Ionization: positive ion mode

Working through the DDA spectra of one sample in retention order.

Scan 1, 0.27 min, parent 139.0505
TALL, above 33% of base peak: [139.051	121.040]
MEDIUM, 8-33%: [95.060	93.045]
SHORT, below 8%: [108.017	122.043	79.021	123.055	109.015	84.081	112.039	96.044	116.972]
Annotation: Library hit: Urocanic acid; C6H6N2O2; [M+H]+; O=C(O)C=Cc1cnc[nH]1. A positional isomer or stereoisomer could give the same spectrum. (Azoles).
Annotated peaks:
- 139.051 = precursor
- 121.040 = C6H5N2O+
- 95.060 = C5H7N2+
- 93.045 = C5H5N2+

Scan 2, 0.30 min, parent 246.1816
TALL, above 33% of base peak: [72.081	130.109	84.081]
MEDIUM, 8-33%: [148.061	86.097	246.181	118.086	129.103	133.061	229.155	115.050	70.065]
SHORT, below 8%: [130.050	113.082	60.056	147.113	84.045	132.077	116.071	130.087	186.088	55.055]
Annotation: Likely formula C11H23N3O3 ([M+H]+, ion C11H24N3O3+). Likely class: Carboxylic acids and derivatives.
Annotated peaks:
- 246.181 = precursor
- 229.155 = C11H21N2O3+
- 147.113 = C6H15N2O2+
- 133.061 = C4H9N2O3+
- 132.077 = C4H10N3O2+
- 130.087 = C6H12NO2+
- 130.050 = C5H8NO3+
- 129.103 = C6H13N2O+
- 118.086 = C5H12NO2+
- 116.071 = C5H10NO2+
- 115.050 = C4H7N2O2+
- 86.097 = C5H12N+
- 84.081 = C5H10N+
- 84.045 = C4H6NO+
- 72.081 = C4H10N+
- 70.065 = C4H8N+
- 55.055 = C4H7+

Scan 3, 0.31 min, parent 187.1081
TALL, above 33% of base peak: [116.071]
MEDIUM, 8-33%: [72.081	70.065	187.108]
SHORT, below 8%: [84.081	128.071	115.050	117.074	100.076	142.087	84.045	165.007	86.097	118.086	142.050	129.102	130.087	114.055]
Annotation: Likely formula C8H14N2O3 ([M+H]+, ion C8H15N2O3+). Likely class: Carboxylic acids and derivatives.
Annotated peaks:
- 187.108 = precursor
- 142.087 = C7H12NO2+
- 128.071 = C6H10NO2+
- 116.071 = C5H10NO2+
- 115.050 = C4H7N2O2+
- 100.076 = C5H10NO+
- 84.081 = C5H10N+
- 72.081 = C4H10N+
- 70.065 = C4H8N+
Chance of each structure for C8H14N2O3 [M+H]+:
- Alanyl-proline, CC(N)C(=O)N1CCCC1C(=O)O, p=0.47
- 1-[2-(methylamino)acetyl]pyrrolidine-2-carboxylic acid, CNCC(=O)N1CCCC1C(=O)O, p=0.04
- not listed, p=0.49

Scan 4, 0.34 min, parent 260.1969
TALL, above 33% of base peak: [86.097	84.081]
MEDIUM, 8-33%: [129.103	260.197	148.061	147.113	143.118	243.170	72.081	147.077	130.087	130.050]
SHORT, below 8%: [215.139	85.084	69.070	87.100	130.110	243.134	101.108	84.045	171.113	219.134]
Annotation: Likely formula C12H25N3O3 ([M+H]+, ion C12H26N3O3+). Likely class: Carboxylic acids and derivatives.
Annotated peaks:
- 260.197 = precursor
- 243.170 = C12H23N2O3+
- 215.139 = C10H19N2O3+
- 147.113 = C6H15N2O2+
- 147.077 = C5H11N2O3+
- 143.118 = C7H15N2O+
- 130.087 = C6H12NO2+
- 130.050 = C5H8NO3+
- 129.103 = C6H13N2O+
- 86.097 = C5H12N+
- 84.081 = C5H10N+
- 72.081 = C4H10N+
- 69.070 = C5H9+
Chance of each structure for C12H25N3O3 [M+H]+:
- isoleucyl-lysine, CCC(C)C(N)C(=O)NC(CCCCN)C(=O)O, p=0.17
- leucyllysine, CC(C)CC(N)C(=O)NC(CCCCN)C(=O)O, p=0.10
- H-Lys-Leu-OH, CC(C)CC(NC(=O)C(N)CCCCN)C(=O)O, p=0.04
- Lysyl-Isoleucine, CCC(C)C(NC(=O)C(N)CCCCN)C(=O)O, p=0.04
- not listed, p=0.65

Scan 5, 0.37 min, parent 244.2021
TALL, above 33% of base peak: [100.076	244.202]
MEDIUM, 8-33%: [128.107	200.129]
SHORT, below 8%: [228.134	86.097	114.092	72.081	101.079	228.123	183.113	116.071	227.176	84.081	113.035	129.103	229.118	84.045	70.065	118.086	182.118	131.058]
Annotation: Likely formula C12H25N3O2 ([M+H]+, ion C12H26N3O2+). Likely class: Carboxylic acids and derivatives.
Annotated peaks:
- 244.202 = precursor
- 227.176 = C12H23N2O2+
- 129.103 = C6H13N2O+
- 128.107 = C7H14NO+
- 116.071 = C5H10NO2+
- 114.092 = C6H12NO+
- 113.035 = C4H5N2O2+
- 100.076 = C5H10NO+
- 86.097 = C5H12N+
- 84.081 = C5H10N+
- 72.081 = C4H10N+
Chance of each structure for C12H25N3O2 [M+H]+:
- CCC(=O)NCCCCNCCCNC(C)=O (in silico), p=0.17
- CCC(=O)NCCCNCCCCNC(C)=O (in silico), p=0.04
- not listed, p=0.79
